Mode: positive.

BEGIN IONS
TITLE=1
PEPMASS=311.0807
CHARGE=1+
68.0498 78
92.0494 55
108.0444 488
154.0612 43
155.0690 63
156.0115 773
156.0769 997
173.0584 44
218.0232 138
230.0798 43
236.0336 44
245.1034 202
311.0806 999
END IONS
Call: Level 2: Sulfadimethoxine | C12H14N4O4S | [M+H]+ | COc1cc(NS(=O)(=O)c2ccc(N)cc2)nc(OC)n1 Could also be Sulfadoxine (COc1ncnc(NS(=O)(=O)c2ccc(N)cc2)c1OC). (Benzenoids > Benzene and substituted derivatives). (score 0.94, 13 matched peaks). RT = 3.6 min.
Peaks: 92.0494 = C6H6N+; 108.0444 = C6H6NO+; 154.0612 = C6H8N3O2+; 156.0115 = C6H6NO2S+; 156.0769 = C6H10N3O2+; 218.0232 = C6H8N3O4S+ (C6H7N lost); 245.1034 = C12H13N4O2+ (H2O2S lost); 311.0806 = C12H15N4O4S+ precursor

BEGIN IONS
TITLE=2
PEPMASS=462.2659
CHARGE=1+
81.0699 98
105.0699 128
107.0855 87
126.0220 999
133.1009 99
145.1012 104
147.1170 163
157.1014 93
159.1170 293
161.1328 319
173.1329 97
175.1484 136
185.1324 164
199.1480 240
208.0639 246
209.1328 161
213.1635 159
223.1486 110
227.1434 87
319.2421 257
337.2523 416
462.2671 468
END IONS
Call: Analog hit: taurohyocholic acid | CC(CCC(=O)NCCS(=O)(=O)O)C1CCC2C3C(O)C(O)C4CC(O)CCC4(C)C3CCC12C | [M+H-2H2O]+ | delta -18.0106 | -H2O. That gives C26H40NO4S+. The formula is firmer than the structure. RT = 3.8 min.
Peaks: 81.0699 = C6H9+; 105.0699 = C8H9+; 107.0855 = C8H11+; 126.0220 = C2H8NO3S+; 133.1009 = C10H13+; 145.1012 = C11H13+; 147.1170 = C11H15+; 157.1014 = C12H13+; 159.1170 = C12H15+; 161.1328 = C12H17+; 173.1329 = C13H17+; 175.1484 = C13H19+; 185.1324 = C14H17+; 199.1480 = C15H19+; 208.0639 = C7H14NO4S+; 209.1328 = C16H17+; 213.1635 = C16H21+; 223.1486 = C17H19+; 227.1434 = C16H19O+; 319.2421 = C24H31+; 337.2523 = C24H33O+; 462.2671 = C26H40NO4S+ precursor

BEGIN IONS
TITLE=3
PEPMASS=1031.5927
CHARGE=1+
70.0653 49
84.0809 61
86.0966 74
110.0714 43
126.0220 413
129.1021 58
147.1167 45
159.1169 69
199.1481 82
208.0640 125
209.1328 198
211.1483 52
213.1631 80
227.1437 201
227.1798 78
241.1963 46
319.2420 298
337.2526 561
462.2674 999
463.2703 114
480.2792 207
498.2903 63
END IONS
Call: Ion formula C52H91N2O14S2+; adduct and structure open. Class: Steroids and steroid derivatives. (p = 1.00). RT = 4.2 min.
Peaks: 70.0653 = C4H8N+; 84.0809 = C5H10N+; 86.0966 = C5H12N+; 126.0220 = C2H8NO3S+; 129.1021 = C6H13N2O+; 147.1167 = C11H15+; 159.1169 = C12H15+; 199.1481 = C15H19+; 208.0640 = C7H14NO4S+; 211.1483 = C16H19+; 213.1631 = C16H21+; 227.1437 = C16H19O+; 227.1798 = C17H23+; 241.1963 = C18H25+; 462.2674 = C26H40NO4S+
Candidates for C26H45NO7S [2M+H]+, with the chance of each: Taurocholic acid, CC(CCC(=O)NCCS(=O)(=O)O)C1CCC2C3C(O)CC4CC(O)CCC4(C)C3CC(O)C12C 30%; none of these 70%

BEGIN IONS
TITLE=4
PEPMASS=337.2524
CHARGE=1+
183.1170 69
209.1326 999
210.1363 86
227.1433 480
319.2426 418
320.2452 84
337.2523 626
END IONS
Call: Best ion formula, uncertain: C24H33O+. (p = 0.84). RT = 4.2 min.
Peaks: 183.1170 = C14H15+; 209.1326 = C16H17+; 227.1433 = C16H19O+; 319.2426 = C24H31+ (H2O lost); 337.2523 = C24H33O+ precursor

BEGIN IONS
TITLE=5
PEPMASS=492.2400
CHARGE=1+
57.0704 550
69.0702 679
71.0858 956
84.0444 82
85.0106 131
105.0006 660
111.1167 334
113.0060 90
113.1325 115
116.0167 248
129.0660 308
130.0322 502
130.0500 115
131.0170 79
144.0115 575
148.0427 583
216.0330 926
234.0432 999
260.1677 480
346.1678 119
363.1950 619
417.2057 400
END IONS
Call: Ion C21H38N3O8S+, likely [M+H]+ of C21H37N3O8S; structure open. Class: Carboxylic acids and derivatives. (p = 0.99). RT = 4.3 min.
Peaks: 57.0704 = C4H9+; 69.0702 = C5H9+; 71.0858 = C5H11+; 84.0444 = C4H6NO+; 85.0106 = C4H5S+; 105.0006 = C3H5O2S+; 111.1167 = C8H15+; 113.0060 = C5H5OS+; 113.1325 = C8H17+; 116.0167 = C4H6NOS+; 129.0660 = C5H9N2O2+; 130.0322 = C5H8NOS+; 130.0500 = C5H8NO3+; 131.0170 = C5H7O2S+; 144.0115 = C5H6NO2S+; 148.0427 = C5H10NO2S+; 216.0330 = C8H10NO4S+; 234.0432 = C8H12NO5S+; 260.1677 = C13H26NO2S+; 346.1678 = C16H28NO5S+; 363.1950 = C16H31N2O5S+; 417.2057 = C19H33N2O6S+ (C2H5NO2 lost)
Candidates for C21H37N3O8S [M+H]+, with the chance of each: CCCCC(CC)COC(=O)CCSCC(NC(=O)CCC(N)C(=O)O)C(=O)NCC(=O)O (in silico) 13%; CCCCCCCCOC(=O)CCSCC(NC(=O)CCC(N)C(=O)O)C(=O)NCC(=O)O (in silico) 4%; none of these 83%

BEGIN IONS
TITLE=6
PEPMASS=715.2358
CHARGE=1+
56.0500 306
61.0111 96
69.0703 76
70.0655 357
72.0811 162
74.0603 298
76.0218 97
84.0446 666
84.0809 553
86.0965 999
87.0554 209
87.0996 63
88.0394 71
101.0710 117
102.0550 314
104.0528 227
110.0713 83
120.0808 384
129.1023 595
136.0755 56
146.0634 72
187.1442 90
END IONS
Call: Level 4: C26H42N4O17S | [M+H]+. RT = 4.4 min.
Peaks: 56.0500 = C3H6N+; 61.0111 = C2H5S+; 69.0703 = C5H9+; 70.0655 = C4H8N+; 72.0811 = C4H10N+; 74.0603 = C3H8NO+; 76.0218 = C2H6NS+; 84.0446 = C4H6NO+; 84.0809 = C5H10N+; 86.0965 = C5H12N+; 87.0554 = C3H7N2O+; 88.0394 = C3H6NO2+; 101.0710 = C4H9N2O+; 102.0550 = C4H8NO2+; 104.0528 = C4H10NS+; 110.0713 = C5H8N3+; 120.0808 = C8H10N+; 129.1023 = C6H13N2O+; 136.0755 = C8H10NO+; 146.0634 = C6H12NOS+; 187.1442 = C9H19N2O2+

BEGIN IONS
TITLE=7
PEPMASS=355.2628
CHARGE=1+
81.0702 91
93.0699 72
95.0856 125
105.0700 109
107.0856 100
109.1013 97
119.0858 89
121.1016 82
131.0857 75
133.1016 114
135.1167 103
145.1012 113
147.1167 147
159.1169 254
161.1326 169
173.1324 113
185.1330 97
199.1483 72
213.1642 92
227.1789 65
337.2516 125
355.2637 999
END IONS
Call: Ion formula C24H35O2+; adduct and structure open. Class: Steroids and steroid derivatives. (p = 1.00). RT = 4.6 min.
Peaks: 81.0702 = C6H9+; 93.0699 = C7H9+; 95.0856 = C7H11+; 105.0700 = C8H9+; 107.0856 = C8H11+; 109.1013 = C8H13+; 119.0858 = C9H11+; 121.1016 = C9H13+; 131.0857 = C10H11+; 133.1016 = C10H13+; 135.1167 = C10H15+; 145.1012 = C11H13+; 147.1167 = C11H15+; 159.1169 = C12H15+; 161.1326 = C12H17+; 173.1324 = C13H17+; 185.1330 = C14H17+; 199.1483 = C15H19+; 213.1642 = C16H21+; 227.1789 = C17H23+; 337.2516 = C24H33O+ (H2O lost); 355.2637 = C24H35O2+ precursor

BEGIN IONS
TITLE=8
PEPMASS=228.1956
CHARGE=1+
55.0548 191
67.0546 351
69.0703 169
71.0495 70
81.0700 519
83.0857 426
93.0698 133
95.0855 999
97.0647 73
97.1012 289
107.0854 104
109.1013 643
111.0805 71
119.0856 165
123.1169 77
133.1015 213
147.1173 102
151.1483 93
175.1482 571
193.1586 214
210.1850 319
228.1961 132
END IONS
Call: Ion formula C13H26NO2+; adduct and structure open. Class: Fatty Acyls. (p = 1.00). RT = 4.7 min.
Peaks: 55.0548 = C4H7+; 67.0546 = C5H7+; 69.0703 = C5H9+; 71.0495 = C4H7O+; 81.0700 = C6H9+; 83.0857 = C6H11+; 93.0698 = C7H9+; 95.0855 = C7H11+; 97.0647 = C6H9O+; 97.1012 = C7H13+; 107.0854 = C8H11+; 109.1013 = C8H13+; 111.0805 = C7H11O+; 119.0856 = C9H11+; 123.1169 = C9H15+; 133.1015 = C10H13+ (C3H13NO2 lost); 147.1173 = C11H15+ (C2H11NO2 lost); 151.1483 = C11H19+ (C2H7NO2 lost); 175.1482 = C13H19+ (2 H2O + NH3 lost); 193.1586 = C13H21O+ (H2O + NH3 lost); 210.1850 = C13H24NO+ (H2O lost); 228.1961 = C13H26NO2+ precursor

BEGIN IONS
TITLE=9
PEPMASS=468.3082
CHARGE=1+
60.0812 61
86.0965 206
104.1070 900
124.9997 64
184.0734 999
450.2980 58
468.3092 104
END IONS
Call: Level 3: LPC 14:0 | C22H46NO7P | [M+H]+. RT = 5.7 min.
Peaks: 60.0812 = C3H10N+; 86.0965 = C5H12N+; 104.1070 = C5H14NO+; 124.9997 = C2H6O4P+; 184.0734 = C5H15NO4P+; 450.2980 = C22H45NO6P+ (H2O lost); 468.3092 = C22H47NO7P+ precursor

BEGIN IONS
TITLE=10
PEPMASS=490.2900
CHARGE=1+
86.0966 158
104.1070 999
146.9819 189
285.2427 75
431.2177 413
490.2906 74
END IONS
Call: LPC 14:0, C22H46NO7P, [M+Na]+ (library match). (lysophosphatidylcholine). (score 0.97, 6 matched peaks). RT = 5.7 min.
Peaks: 86.0966 = C5H12N+; 104.1070 = C5H14NO+; 146.9819 = C2H5NaO4P+; 285.2427 = C17H33O3+; 431.2177 = C19H37NaO7P+ (C3H9N lost); 490.2906 = C22H46NNaO7P+ precursor

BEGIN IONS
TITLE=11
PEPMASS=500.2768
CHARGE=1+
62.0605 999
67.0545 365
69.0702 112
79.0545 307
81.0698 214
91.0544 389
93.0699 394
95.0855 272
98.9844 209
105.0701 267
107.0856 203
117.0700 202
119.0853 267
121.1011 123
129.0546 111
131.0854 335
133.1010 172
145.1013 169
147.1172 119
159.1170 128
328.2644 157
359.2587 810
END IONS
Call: LPE 20:5, C25H42NO7P, [M+H]+; lysophosphatidylethanolamine by its class-specific fragments. RT = 5.7 min.
Peaks: 62.0605 = C2H8NO+; 67.0545 = C5H7+; 69.0702 = C5H9+; 79.0545 = C6H7+; 81.0698 = C6H9+; 91.0544 = C7H7+; 93.0699 = C7H9+; 95.0855 = C7H11+; 98.9844 = H4O4P+; 105.0701 = C8H9+; 107.0856 = C8H11+; 117.0700 = C9H9+; 119.0853 = C9H11+; 121.1011 = C9H13+; 129.0546 = C6H9O3+; 131.0854 = C10H11+; 133.1010 = C10H13+; 145.1013 = C11H13+; 147.1172 = C11H15+; 159.1170 = C12H15+; 328.2644 = C22H34NO+; 359.2587 = C23H35O3+

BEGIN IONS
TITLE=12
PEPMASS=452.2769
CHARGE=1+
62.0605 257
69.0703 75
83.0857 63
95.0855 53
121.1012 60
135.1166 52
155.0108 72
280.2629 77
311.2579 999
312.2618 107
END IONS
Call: [M+H]+ of LPE 16:1, C21H42NO7P (rule-based lipid annotation). RT = 5.7 min.
Peaks: 62.0605 = C2H8NO+; 69.0703 = C5H9+; 83.0857 = C6H11+; 95.0855 = C7H11+; 121.1012 = C9H13+; 135.1166 = C10H15+; 155.0108 = C3H8O5P+; 280.2629 = C18H34NO+; 311.2579 = C19H35O3+

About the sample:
Organism or sample type: Mus musculus
Instrument: Q Exactive
Material: liver
Extract: methanol-water (1:1)
Method: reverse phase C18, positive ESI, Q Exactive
Study: ABX 3D Mouse Plates 1-16
